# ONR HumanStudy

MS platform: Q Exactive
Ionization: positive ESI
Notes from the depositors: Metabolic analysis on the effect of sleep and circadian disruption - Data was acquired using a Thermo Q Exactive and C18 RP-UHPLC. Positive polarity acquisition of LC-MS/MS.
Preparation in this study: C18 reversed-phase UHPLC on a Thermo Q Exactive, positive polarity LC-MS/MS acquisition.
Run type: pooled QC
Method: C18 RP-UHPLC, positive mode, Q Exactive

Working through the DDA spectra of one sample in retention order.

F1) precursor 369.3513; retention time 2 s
[57.070] 18 = C4H9+; [69.070] 16 = C5H9+; [71.086] 19 = C5H11+; [81.070] 39 = C6H9+; [83.086] 27 = C6H11+; [95.085] 49 = C7H11+; [97.101] 19 = C7H13+; [105.070] 15 = C8H9+; [107.085] 19 = C8H11+; [109.101] 55 = C8H13+; [119.085] 17 = C9H11+; [121.101] 24 = C9H13+; [123.117] 21 = C9H15+; [133.101] 23 = C10H13+; [135.117] 50 = C10H15+; [147.117] 83 = C11H15+; [149.132] 28 = C11H17+; [161.132] 67 = C12H17+; [175.148] 31 = C13H19+; [189.164] 16 = C14H21+; [215.179] 17 = C16H23+; [369.351] 100 = precursor
Assignment: Ion formula C27H45+; adduct and structure open.

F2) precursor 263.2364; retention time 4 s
[57.071] 32 = C4H9+; [67.054] 52 = C5H7+; [69.071] 17 = C5H9+; [79.055] 14 = C6H7+; [81.070] 100 = C6H9+; [83.086] 28 = C6H11+; [93.070] 26 = C7H9+; [95.085] 91 = C7H11+; [107.086] 12 = C8H11+; [109.101] 74 = C8H13+; [121.103] 35; [123.117] 17 = C9H15+; [133.102] 17; [135.118] 13; [137.134] 13; [147.118] 14 = C11H15+; [149.134] 12; [161.134] 15; [163.149] 14 = C12H19+; [175.150] 13; [245.226] 60 = C18H29+ (H2O lost); [263.236] 93 = precursor
Assignment: Ion formula C18H31O+; adduct and structure open. Likely class: Fatty Acyls.

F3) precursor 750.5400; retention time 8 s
[57.070] 21 = C4H9+; [67.054] 31 = C5H7+; [69.070] 20 = C5H9+; [71.086] 13 = C5H11+; [79.054] 27 = C6H7+; [81.070] 36 = C6H9+; [86.096] 18 = C5H12N+; [91.054] 33 = C7H7+; [93.070] 27 = C7H9+; [95.085] 42 = C7H11+; [105.070] 22 = C8H9+; [107.085] 17 = C8H11+; [109.101] 19 = C8H13+; [119.085] 27 = C9H11+; [121.101] 19 = C9H13+; [133.101] 21 = C10H13+; [184.073] 100 = C5H15NO4P+; [203.179] 15 = C15H23+; [292.303] 15; [361.273] 76 = C23H37O3+; [362.278] 23; [390.276] 42 = C20H41NO4P+
Assignment: Ion formula C43H77NO7P+; adduct and structure open.

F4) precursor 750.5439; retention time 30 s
[57.070] 23 = C4H9+; [67.055] 55 = C5H7+; [69.070] 26 = C5H9+; [79.054] 41 = C6H7+; [81.070] 67 = C6H9+; [86.096] 21 = C5H12N+; [91.054] 36 = C7H7+; [93.070] 42 = C7H9+; [95.085] 65 = C7H11+; [105.070] 31 = C8H9+; [107.085] 31 = C8H11+; [119.086] 36 = C9H11+; [121.101] 32 = C9H13+; [133.102] 28 = C10H13+; [147.117] 19 = C11H15+; [184.073] 100 = C5H15NO4P+; [185.077] 22; [203.179] 25 = C15H23+; [361.273] 98 = C23H37O3+; [362.276] 25; [387.289] 45 = C25H39O3+; [390.276] 44 = C20H41NO4P+
Assignment: Ion formula C43H77NO7P+; adduct and structure open.

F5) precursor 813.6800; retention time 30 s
[60.081] 2; [86.096] 11 = C5H12N+; [87.100] 2; [104.107] 1; [125.000] 5 = C2H6O4P+; [184.073] 100 = C5H15NO4P+; [185.077] 14; [186.078] 6; [264.268] 3; [265.271] 1
Assignment: [M+H]+ of SM 42:2;O2, C47H93N2O6P (rule-based lipid annotation). Sum composition; the individual chains are not resolved.

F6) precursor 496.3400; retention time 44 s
[57.070] 1; [60.081] 4; [86.096] 15 = C5H12N+; [104.107] 49 = C5H14NO+; [105.110] 3; [125.000] 5 = C2H6O4P+; [184.073] 100 = C5H15NO4P+; [185.077] 6; [313.272] 1; [478.330] 3; [479.334] 1; [496.340] 8 = precursor
Assignment: lysophosphatidylcholine; LPC 16:0; C24H50NO7P; [M+H]+.

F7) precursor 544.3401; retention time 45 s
[60.081] 3; [86.096] 14 = C5H12N+; [104.107] 28 = C5H14NO+; [105.110] 1; [125.000] 5 = C2H6O4P+; [146.982] 2; [184.073] 100 = C5H15NO4P+; [185.077] 5; [544.340] 2 = precursor
Assignment: Fragments are those of a lysophosphatidylcholine. Mass fits LPC 20:4, C28H50NO7P, as [M+H]+.

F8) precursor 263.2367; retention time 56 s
[57.071] 31 = C4H9+; [67.055] 35 = C5H7+; [69.071] 18 = C5H9+; [81.070] 66 = C6H9+; [93.070] 15 = C7H9+; [95.085] 76 = C7H11+; [97.102] 15 = C7H13+; [107.086] 13 = C8H11+; [109.102] 60; [119.086] 12 = C9H11+; [121.102] 22 = C9H13+; [123.117] 26 = C9H15+; [135.118] 18; [149.134] 30; [161.134] 11; [182.904] 12; [183.914] 15; [198.970] 16; [201.924] 28; [241.921] 48; [245.226] 57 = C18H29+ (H2O lost); [263.236] 100 = precursor
Assignment: Ion formula C18H31O+; adduct and structure open.
